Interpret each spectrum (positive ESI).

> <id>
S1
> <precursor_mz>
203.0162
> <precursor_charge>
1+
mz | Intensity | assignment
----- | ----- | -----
122.9677 | 85 | 
152.9789 | 110 | 
166.9563 | 75 | 
170.9352 | 40 | 
170.9886 | 635 | C4H4NaO6+ (loss of CH4O)
184.9688 | 312 | 
185.0049 | 999 | C5H6NaO6+ (loss of H2O)
188.9181 | 46 | 
193.9387 | 43 | 
203.0157 | 740 | C5H8NaO7+ (precursor)
ID: Likely formula C5H8O7 ([M+Na]+, ion C5H8NaO7+). Observed at 0.3 min.
Candidates for C5H8O7 [M+Na]+, with the chance of each: COC(O)(C(=O)O)C(O)C(=O)O (in silico) 13% | COC(=O)C(O)C(O)(O)C(=O)O (in silico) 6% | not listed 81%

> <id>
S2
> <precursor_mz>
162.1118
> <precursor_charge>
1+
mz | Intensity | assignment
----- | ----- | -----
57.0318 | 55 | C3H5O+
60.0808 | 207 | C3H10N+
85.0276 | 235 | C4H5O2+ (loss of C3H11NO)
102.0901 | 100 | C5H12NO+ (loss of C2H4O2)
103.0388 | 525 | C4H7O3+ (loss of C3H9N)
162.1115 | 999 | C7H16NO3+ (precursor)
ID: The ion is C7H16NO3+. Likely class: Organonitrogen compounds. Observed at 1.3 min.

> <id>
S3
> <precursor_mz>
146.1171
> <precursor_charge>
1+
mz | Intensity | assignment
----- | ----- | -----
60.0811 | 234 | C3H10N+ (loss of C4H6O2)
87.0436 | 999 | C4H7O2+ (loss of C3H9N)
146.1167 | 466 | C7H16NO2+ (precursor)
ID: The ion is C7H16NO2+. Observed at 1.4 min.
Candidates for C7H16NO2 [M]+, with the chance of each: Deoxycarnitine, C[N+](C)(C)CCCC(=O)O 41% | Acetylcholine, CC(=O)OCC[N+](C)(C)C 32% | not listed 27%

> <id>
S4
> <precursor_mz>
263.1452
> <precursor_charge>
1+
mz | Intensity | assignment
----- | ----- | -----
87.0459 | 44 | 
90.0556 | 199 | C3H8NO2+
124.9344 | 45 | 
132.0757 | 999 | C4H10N3O2+
142.9472 | 222 | 
164.9298 | 393 | 
ID: The ion is C8H19N6O4+. Likely class: Carboxylic acids and derivatives. Observed at 1.4 min.

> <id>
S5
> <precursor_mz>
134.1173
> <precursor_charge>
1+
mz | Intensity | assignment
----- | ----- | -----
56.0479 | 51 | C3H6N+ (loss of C3H10O2)
58.0651 | 86 | C3H8N+ (loss of C3H8O2)
59.0490 | 74 | C3H7O+ (loss of C3H9NO)
70.0633 | 77 | C4H8N+ (loss of C2H8O2)
79.0551 | 48 | 
98.0958 | 999 | C6H12N+ (loss of 2 H2O)
116.1061 | 192 | C6H14NO+ (loss of H2O)
134.1163 | 194 | C6H16NO2+ (precursor)
ID: C6H15NO2, seen as [M+H]+. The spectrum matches Diisopropanolamine, CC(O)CNCC(C)O (MSI level 2). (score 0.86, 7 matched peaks). Observed at 1.5 min.

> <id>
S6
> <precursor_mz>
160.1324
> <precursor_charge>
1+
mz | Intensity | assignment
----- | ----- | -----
55.0545 | 333 | C4H7+
59.0498 | 71 | C3H7O+
60.0809 | 383 | C3H10N+
82.0669 | 51 | 
83.0488 | 249 | C5H7O+ (loss of C3H11NO)
101.0599 | 652 | C5H9O2+ (loss of C3H9N)
160.1322 | 999 | C8H18NO2+ (precursor)
ID: The ion is C8H18NO2+. Observed at 1.6 min.

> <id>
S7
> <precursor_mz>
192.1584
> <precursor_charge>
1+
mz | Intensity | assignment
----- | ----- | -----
59.0483 | 284 | C3H7O+
69.0698 | 80 | 
81.0677 | 75 | 
96.0807 | 66 | C6H10N+ (loss of C3H12O3)
98.0959 | 447 | C6H12N+ (loss of C3H10O3)
114.0908 | 175 | C6H12NO+ (loss of C3H10O2)
116.1062 | 242 | C6H14NO+ (loss of C3H8O2)
156.1393 | 308 | C9H18NO+ (loss of 2 H2O)
174.1477 | 999 | C9H20NO2+ (loss of H2O)
192.1590 | 609 | C9H22NO3+ (precursor)
ID: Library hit: Triisopropanolamine; C9H21NO3; [M+H]+; OC(C)CN(CC(C)O)CC(C)O. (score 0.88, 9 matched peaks). Observed at 1.6 min.

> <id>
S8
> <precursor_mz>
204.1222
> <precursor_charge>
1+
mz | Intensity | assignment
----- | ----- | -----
60.0801 | 224 | C3H10N+
85.0282 | 999 | C4H5O2+
145.0479 | 147 | C6H9O4+ (loss of C3H9N)
204.1229 | 232 | C9H18NO4+ (precursor)
ID: The ion is C9H18NO4+. Likely class: Carboxylic acids and derivatives. Observed at 1.8 min.

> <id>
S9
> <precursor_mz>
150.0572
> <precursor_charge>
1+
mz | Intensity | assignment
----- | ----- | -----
56.0491 | 999 | C3H6N+ (loss of C2H6O2S)
61.0104 | 422 | C2H5S+ (loss of C3H7NO2)
74.0233 | 113 | C2H4NO2+ (loss of C3H8S)
87.0238 | 106 | 
102.0531 | 46 | C4H8NO2+ (loss of CH4S)
104.0524 | 426 | C4H10NS+ (loss of CH2O2)
133.0302 | 172 | C5H9O2S+ (loss of NH3)
ID: C5H11NO2S, seen as [M+H]+. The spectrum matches Methionine, O=C(O)C(N)CCSC (MSI level 2). Class: Organic acids and derivatives > Carboxylic acids and derivatives. Observed at 2.0 min.

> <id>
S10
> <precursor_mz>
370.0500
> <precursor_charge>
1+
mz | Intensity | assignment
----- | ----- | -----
69.0346 | 100 | 
119.0101 | 354 | 
120.9655 | 562 | 
136.0635 | 47 | 
158.0424 | 999 | 
234.9959 | 171 | 
250.0924 | 373 | C8H13N5NaO3+
ID: Level 2: adenosine 5'-monophosphate | C10H14N5O7P | [M+Na]+ | c12ncn(C3OC(COP(=O)(O)O)C(O)C3O)c1ncnc2N. Belongs to Purine nucleotides. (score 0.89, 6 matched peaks). Observed at 2.1 min.

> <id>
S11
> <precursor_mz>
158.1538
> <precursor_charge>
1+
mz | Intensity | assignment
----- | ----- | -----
57.0674 | 73 | 
58.0647 | 558 | C3H8N+
68.9974 | 76 | 
85.0642 | 232 | C5H9O+ (loss of C4H11N)
95.0480 | 108 | 
108.9744 | 88 | 
123.1141 | 111 | 
140.9536 | 56 | 
152.0567 | 68 | 
158.1538 | 999 | C9H20NO+ (precursor)
ID: Likely formula C9H19NO ([M+H]+, ion C9H20NO+). Likely class: Piperidines. Observed at 2.3 min.
Candidates for C9H19NO [M+H]+, with the chance of each: 2,2,6,6-Tetramethyl-4-piperidinol, CC1(C)CC(O)CC(C)(C)N1 38% | not listed 62%

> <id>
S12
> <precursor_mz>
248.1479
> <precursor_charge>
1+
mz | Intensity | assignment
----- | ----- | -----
60.0804 | 51 | C3H10N+
80.9467 | 45 | 
85.0282 | 999 | C4H5O2+
103.0385 | 110 | C4H7O3+
162.1104 | 50 | C7H16NO3+ (loss of C4H6O2)
172.0963 | 47 | C8H14NO3+ (loss of C3H8O2)
187.0799 | 52 | 
189.0777 | 180 | 
248.1489 | 555 | C11H22NO5+ (precursor)
ID: CAR 4:0;O, C11H21NO5, [M+H]+; acylcarnitine by its class-specific fragments. Observed at 2.3 min.

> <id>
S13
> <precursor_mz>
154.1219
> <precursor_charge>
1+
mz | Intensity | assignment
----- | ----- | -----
55.0534 | 124 | C4H7+ (loss of C5H9NO)
67.0520 | 117 | 
79.0520 | 123 | 
80.0583 | 175 | 
81.0693 | 136 | C6H9+ (loss of C3H7NO)
96.0809 | 185 | C6H10N+ (loss of C3H6O)
118.9197 | 395 | 
122.0957 | 999 | C8H12N+ (loss of CH4O)
136.9294 | 132 | 
154.1228 | 273 | C9H16NO+ (precursor)
ID: The ion is C9H16NO+. Observed at 2.5 min.

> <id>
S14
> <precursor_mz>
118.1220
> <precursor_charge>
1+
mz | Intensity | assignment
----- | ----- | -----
58.0649 | 41 | C3H8N+ (loss of C3H8O)
59.0729 | 40 | 
86.0960 | 999 | C5H12N+ (loss of CH4O)
100.1123 | 68 | C6H14N+ (loss of H2O)
101.1194 | 128 | 
118.1219 | 244 | C6H16NO+ (precursor)
ID: The ion is C6H16NO+. Observed at 2.5 min.
Candidates for C6H15NO [M+H]+, with the chance of each: N,N-diethylethanamine oxide, CC[N+]([O-])(CC)CC 11% | not listed 89%

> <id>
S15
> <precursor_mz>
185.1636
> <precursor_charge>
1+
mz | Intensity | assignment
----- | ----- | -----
58.0647 | 147 | C3H8N+
100.9406 | 74 | 
112.0743 | 778 | C6H10NO+ (loss of C4H11N)
120.9539 | 190 | 
122.9682 | 60 | 
123.1156 | 685 | C9H15+ (loss of CH6N2O)
136.9833 | 134 | 
154.9750 | 48 | 
168.1386 | 234 | C10H18NO+ (loss of NH3)
185.1648 | 999 | C10H21N2O+ (precursor)
ID: The ion is C10H21N2O+. Observed at 2.7 min.

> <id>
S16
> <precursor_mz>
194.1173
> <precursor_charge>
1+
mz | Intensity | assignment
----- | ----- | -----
58.0648 | 272 | C3H8N+
59.0736 | 120 | 
70.0644 | 67 | C4H8N+
128.9650 | 109 | 
135.0434 | 670 | C8H7O2+ (loss of C3H9N)
136.0484 | 91 | 
148.9061 | 70 | 
175.8875 | 75 | 
176.1426 | 67 | 
194.1168 | 999 | C11H16NO2+ (precursor)
ID: Likely formula C11H15NO2 ([M+H]+, ion C11H16NO2+). Observed at 3.1 min.
Candidates for C11H15NO2 [M+H]+, with the chance of each: CNC(C)Cc1cccc(C(=O)O)c1 (in silico) 9% | 1,3-Benzodioxolylbutanamine, CCC(N)Cc1ccc2c(c1)OCO2 9% | not listed 82%

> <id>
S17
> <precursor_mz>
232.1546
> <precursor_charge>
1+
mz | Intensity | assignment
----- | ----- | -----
60.0811 | 81 | C3H10N+
71.0479 | 63 | C4H7O+
85.0280 | 999 | C4H5O2+
155.0695 | 50 | 
173.0832 | 131 | 
232.1555 | 267 | C11H22NO4+ (precursor)
ID: CAR 4:0, C11H22NO4, [M]+ (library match). Class: acylcarnitine. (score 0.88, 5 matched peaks). Observed at 4.1 min.

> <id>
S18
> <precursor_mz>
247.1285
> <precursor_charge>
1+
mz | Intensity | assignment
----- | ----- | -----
72.0801 | 899 | C4H10N+
84.0444 | 619 | C4H6NO+
84.9598 | 394 | 
98.9751 | 258 | 
118.0859 | 999 | C5H12NO2+
130.0503 | 695 | C5H8NO3+
136.9307 | 513 | 
145.0089 | 251 | 
184.0978 | 455 | C9H14NO3+ (loss of CH5NO2)
228.9263 | 332 | 
ID: Likely formula C10H18N2O5 ([M+H]+, ion C10H19N2O5+). Likely class: Carboxylic acids and derivatives. Observed at 4.1 min.
Candidates for C10H18N2O5 [M+H]+, with the chance of each: gamma-glutamylvaline, CC(C)C(NC(=O)CCC(N)C(=O)O)C(=O)O 30% | 2-amino-5-[[(1S)-1-carboxybutyl]amino]-5-oxopentanoic acid, CCCC(NC(=O)CCC(N)C(=O)O)C(=O)O 27% | not listed 43%

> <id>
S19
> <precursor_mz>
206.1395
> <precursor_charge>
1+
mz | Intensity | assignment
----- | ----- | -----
58.0638 | 377 | C3H8N+
67.0527 | 174 | C5H7+
69.0715 | 170 | C5H9+
74.0245 | 245 | C2H4NO2+
76.0757 | 999 | C3H10NO+
84.9620 | 269 | 
87.0450 | 254 | 
102.0538 | 375 | C4H8NO2+
188.1288 | 397 | C9H18NO3+ (loss of H2O)
206.1357 | 180 | C9H20NO4+ (precursor)
ID: C9H19NO4, [M+H]+: Dexpanthenol or an isomer (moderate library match). CC(C)(CO)C(O)C(=O)NCCCO. (Lipids and lipid-like molecules > Fatty Acyls). Observed at 4.8 min.

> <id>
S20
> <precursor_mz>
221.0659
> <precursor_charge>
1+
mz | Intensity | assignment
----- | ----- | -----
68.9964 | 117 | C3HO2+
84.9602 | 287 | 
87.0067 | 118 | C3H3O3+
111.0076 | 577 | C5H3O3+
115.0385 | 433 | C5H7O3+
129.0179 | 755 | C5H5O4+ (loss of C3H8O3)
139.0036 | 999 | 
157.0502 | 587 | C7H9O4+ (loss of CH2O2 + H2O)
185.0547 | 120 | 
188.9043 | 157 | 
ID: Likely formula C8H12O7 ([M+H]+, ion C8H13O7+). Likely class: Carboxylic acids and derivatives. Observed at 5.6 min.
Candidates for C8H12O7 [M+H]+, with the chance of each: 2-(2-ethoxy-2-oxoethyl)-2-hydroxybutanedioic acid, CCOC(=O)CC(O)(CC(=O)O)C(=O)O 40% | Citronensauredimethylester, COC(=O)CC(O)(CC(=O)OC)C(=O)O 4% | 3-ethoxycarbonyl-3-hydroxypentanedioic acid, CCOC(=O)C(O)(CC(=O)O)CC(=O)O 3% | not listed 53%

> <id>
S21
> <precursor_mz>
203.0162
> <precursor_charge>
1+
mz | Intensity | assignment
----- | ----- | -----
138.9629 | 60 | 
152.9781 | 76 | 
170.9041 | 61 | 
170.9888 | 619 | C4H4NaO6+ (loss of CH4O)
185.0047 | 898 | C5H6NaO6+ (loss of H2O)
203.0164 | 999 | C5H8NaO7+ (precursor)
ID: Likely formula C5H8O7 ([M+Na]+, ion C5H8NaO7+). Observed at 6.1 min.
Candidates for C5H8O7 [M+Na]+, with the chance of each: COC(O)(C(=O)O)C(O)C(=O)O (in silico) 13% | COC(=O)C(O)C(O)(O)C(=O)O (in silico) 6% | not listed 81%

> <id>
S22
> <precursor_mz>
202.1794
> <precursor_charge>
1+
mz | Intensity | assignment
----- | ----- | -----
62.0579 | 78 | 
84.9599 | 141 | 
86.0945 | 88 | C5H12N+
100.1119 | 378 | C6H14N+
104.9598 | 84 | 
117.9484 | 94 | 
136.9328 | 81 | 
142.1588 | 957 | C9H20N+ (loss of C2H4O2)
152.9771 | 123 | 
202.1797 | 999 | C11H24NO2+ (precursor)
ID: Likely formula C11H23NO2 ([M+H]+, ion C11H24NO2+). Likely class: Carboxylic acids and derivatives. Observed at 6.2 min.

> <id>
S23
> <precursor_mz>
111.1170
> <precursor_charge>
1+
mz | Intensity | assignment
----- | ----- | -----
55.0180 | 64 | 
55.0533 | 185 | C4H7+ (loss of C4H8)
62.9896 | 82 | 
67.0538 | 138 | C5H7+ (loss of C3H8)
69.0708 | 999 | C5H9+ (loss of C3H6)
71.0842 | 81 | C5H11+ (loss of C3H4)
78.9646 | 53 | 
83.0851 | 91 | C6H11+ (loss of C2H4)
84.9600 | 118 | 
ID: The ion is C8H15+. Observed at 8.5 min.

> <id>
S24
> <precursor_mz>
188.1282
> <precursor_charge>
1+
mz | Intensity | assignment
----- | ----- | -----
79.0549 | 434 | C6H7+
83.0843 | 344 | C6H11+
84.9596 | 520 | 
97.1005 | 999 | C7H13+ (loss of C2H5NO3)
107.0867 | 338 | C8H11+ (loss of CH7NO3)
124.1124 | 550 | C8H14N+ (loss of CH2O2 + H2O)
125.0965 | 460 | C8H13O+ (loss of CH5NO2)
135.0829 | 386 | 
152.1075 | 737 | C9H14NO+ (loss of 2 H2O)
170.1169 | 545 | C9H16NO2+ (loss of H2O)
ID: Likely formula C9H17NO3 ([M+H]+, ion C9H18NO3+). Observed at 8.5 min.
Candidates for C9H17NO3 [M+H]+, with the chance of each: 9-amino-9-oxononanoic acid, NC(=O)CCCCCCCC(=O)O 14% | 8-amino-7-oxononanoic acid, CC(N)C(=O)CCCCCC(=O)O 8% | not listed 78%

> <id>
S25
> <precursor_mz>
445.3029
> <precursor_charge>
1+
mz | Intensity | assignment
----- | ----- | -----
74.0596 | 299 | C3H8NO+
86.0957 | 269 | C5H12N+
185.1652 | 884 | C10H21N2O+
187.1437 | 157 | C9H19N2O2+
199.0590 | 126 | 
201.1218 | 150 | C9H17N2O3+
213.1608 | 262 | 
233.1497 | 999 | C10H21N2O4+
314.2078 | 236 | 
427.2878 | 139 | C21H39N4O5+ (loss of H2O)
ID: Likely formula C21H40N4O6 ([M+H]+, ion C21H41N4O6+). Observed at 9.5 min.

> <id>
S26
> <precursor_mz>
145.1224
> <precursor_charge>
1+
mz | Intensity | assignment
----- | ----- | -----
57.0690 | 217 | C4H9+ (loss of C4H8O2)
58.9427 | 77 | 
67.0539 | 473 | C5H7+ (loss of C3H10O2)
69.0691 | 350 | C5H9+ (loss of C3H8O2)
71.0468 | 68 | 
81.0691 | 173 | C6H9+ (loss of C2H8O2)
84.9587 | 333 | 
88.9327 | 57 | 
109.1010 | 999 | C8H13+ (loss of 2 H2O)
116.9330 | 81 | 
ID: Likely formula C8H16O2 ([M+H]+, ion C8H17O2+). Observed at 9.5 min.

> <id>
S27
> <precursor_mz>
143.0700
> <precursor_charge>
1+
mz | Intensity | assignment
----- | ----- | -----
55.0512 | 56 | 
83.0520 | 151 | 
86.9472 | 123 | 
97.0662 | 162 | C6H9O+ (loss of CH2O2)
103.9551 | 55 | 
111.0440 | 999 | C6H7O2+ (loss of CH4O)
115.0721 | 50 | 
126.9366 | 87 | 
128.0597 | 174 | 
143.0711 | 599 | C7H11O3+ (precursor)
ID: Likely formula C7H10O3 ([M+H]+, ion C7H11O3+). Observed at 10.0 min.
Candidates for C7H10O3 [M+H]+, with the chance of each: mesifurane, COC1=C(C)OC(C)C1=O 13% | 1-(methoxymethyl)-3-oxabicyclo[3.1.0]hexan-2-one, COCC12CC1COC2=O 8% | methyl (E)-5-oxohex-3-enoate, COC(=O)CC=CC(C)=O 4% | not listed 75%

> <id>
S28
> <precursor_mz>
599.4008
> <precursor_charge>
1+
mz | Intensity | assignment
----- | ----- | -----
145.0921 | 93 | 
210.1493 | 221 | C12H20NO2+
228.1598 | 256 | C12H22NO3+
245.1881 | 129 | 
336.2300 | 196 | C18H30N3O3+
337.2113 | 347 | C18H29N2O4+
355.2223 | 363 | C18H31N2O5+
563.3842 | 176 | C30H51N4O6+ (loss of 2 H2O)
581.3896 | 589 | C30H53N4O7+ (loss of H2O)
599.4025 | 999 | C30H55N4O8+ (precursor)
ID: Likely formula C30H54N4O8 ([M+H]+, ion C30H55N4O8+). Observed at 10.5 min.
Candidates for C30H54N4O8 [M+H]+, with the chance of each: O=C(O)CCCCC(=O)NCCCCCCNC(=O)CCCCC(=O)NCCCCCCNC(=O)CCCCC(=O)O (in silico) 13% | O=C(O)CCCCCNC(=O)CCCCCNC(=O)CCCCCNC(=O)CCCCCNC(=O)CCCCC(=O)O 5% | O=C(O)CCCCCNC(=O)CCCCCNC(=O)CCCCC(=O)NCCCCCC(=O)NCCCCCC(=O)O 3% | not listed 79%

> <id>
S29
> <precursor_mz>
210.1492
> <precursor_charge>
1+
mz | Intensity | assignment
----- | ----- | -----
55.0537 | 588 | C4H7+
57.0706 | 166 | C4H9+
70.0660 | 178 | C4H8N+
79.0520 | 176 | 
83.0870 | 266 | C6H11+
84.0800 | 261 | C5H10N+
111.0420 | 519 | C6H7O2+ (loss of C6H13N)
112.0755 | 146 | C6H10NO+ (loss of C6H10O)
182.1547 | 999 | C11H20NO+ (loss of CO)
210.1512 | 234 | 
ID: The ion is C12H20NO2+. Observed at 11.1 min.

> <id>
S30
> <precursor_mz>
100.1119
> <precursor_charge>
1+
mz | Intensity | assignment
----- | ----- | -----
55.0544 | 999 | C4H7+ (loss of C2H7N)
68.9821 | 268 | 
71.9293 | 95 | 
71.9505 | 54 | 
83.0853 | 60 | C6H11+ (loss of NH3)
100.1116 | 943 | C6H14N+ (precursor)
ID: The ion is C6H14N+. Likely class: Organonitrogen compounds. Observed at 11.1 min.

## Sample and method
Organism or sample type: Mus musculus
MS platform: 6545 Q-TOF LC/MS
Study design: Bronchoalveolar lavage fluid from mice with or without induced acute respiratory distress syndrome (ARDS) was profiled by untargeted metabolomics. ARDS mice were treated with engineered extracellular vesicles carrying IL10 or IL4, compared with LPS-only and sham groups and healthy controls.
Latitude and longitude as deposited: 40.00 N, 83.02 W
Health: ARDS model
Material: bronchoalveolar lavage fluid
Treatment: sham (no EV treatment)
Extract: chloroform-methanol-water (1:3:1)
Study: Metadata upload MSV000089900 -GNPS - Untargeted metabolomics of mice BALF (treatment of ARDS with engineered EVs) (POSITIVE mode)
